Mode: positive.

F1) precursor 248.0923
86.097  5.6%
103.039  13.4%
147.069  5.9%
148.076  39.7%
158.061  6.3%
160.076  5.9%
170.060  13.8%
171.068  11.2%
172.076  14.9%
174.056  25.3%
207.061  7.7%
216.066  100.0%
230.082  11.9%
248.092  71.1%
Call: Best ion formula, uncertain: C13H14NO4+. Confidence 0.65. tR 0.7 min.
Annotated peaks: 103.039 C4H7O3+ | 148.076 C9H10NO+ | 158.061 C10H8NO+ loss of C3H6O3 | 160.076 C10H10NO+ loss of C3H4O3 | 170.060 C11H8NO+ loss of C2H6O3 | 171.068 C11H9NO+• | 172.076 C11H10NO+ loss of C2H4O3 | 174.056 C10H8NO2+ loss of C3H6O2 | 216.066 C12H10NO3+ loss of CH4O | 230.082 C13H12NO3+ loss of H2O | 248.092 precursor

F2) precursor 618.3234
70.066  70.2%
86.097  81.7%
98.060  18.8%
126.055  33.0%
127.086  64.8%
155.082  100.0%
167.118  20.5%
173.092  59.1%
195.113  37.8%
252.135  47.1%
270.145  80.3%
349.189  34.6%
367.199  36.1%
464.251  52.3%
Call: Ion C29H44N7O8+, likely [M+H]+ of C29H43N7O8; structure open. Class: Polypeptides. Confidence 0.96. tR 0.5 min.
Candidates for C29H43N7O8 [M+H]+, with the chance of each: 20% NCC(=O)N1CCCC1C(=O)N1CCCC1C(=O)N1CCCC1C(=O)N1CCCC1C(=O)N1CCCC1C(=O)NCC(=O)O (in silico) | 80% other
Annotated peaks: 70.066 C4H8N+ | 86.097 C5H12N+ | 98.060 C5H8NO+ | 126.055 C6H8NO2+ | 127.086 C6H11N2O+ | 155.082 C7H11N2O2+ | 167.118 C9H15N2O+ | 173.092 C7H13N2O3+ | 195.113 C10H15N2O2+ | 252.135 C12H18N3O3+ | 270.145 C12H20N3O4+ | 464.251 C22H34N5O6+

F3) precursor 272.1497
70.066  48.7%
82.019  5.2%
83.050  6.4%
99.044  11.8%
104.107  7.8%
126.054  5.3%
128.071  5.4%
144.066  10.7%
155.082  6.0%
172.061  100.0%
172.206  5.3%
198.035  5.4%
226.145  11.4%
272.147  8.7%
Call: Ion C13H22NO5+, likely [M+H]+ of C13H21NO5; structure open. Confidence 0.90. tR 0.8 min.
Annotated peaks: 70.066 C4H8N+ | 83.050 C5H7O+ | 99.044 C5H7O2+ | 104.107 C5H14NO+ | 126.054 C6H8NO2+ | 128.071 C6H10NO2+ | 144.066 C6H10NO3+ | 172.061 C7H10NO4+ | 226.145 C12H20NO3+ loss of CH2O2 | 272.147 precursor

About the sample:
Source: Homo sapiens
Instrument: Q Exactive
Study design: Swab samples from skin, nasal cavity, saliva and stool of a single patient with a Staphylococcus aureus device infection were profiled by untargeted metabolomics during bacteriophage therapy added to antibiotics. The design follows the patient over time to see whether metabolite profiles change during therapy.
Sample: treatment: bacteriophage therapy with antibiotics; material: saliva swab; clinical group: Staphylococcus aureus device infection; method: C18 reverse phase, positive ESI, Q Exactive; extract: methanol-water (4:1); time: day 5
Project: Bacteriophage
MassIVE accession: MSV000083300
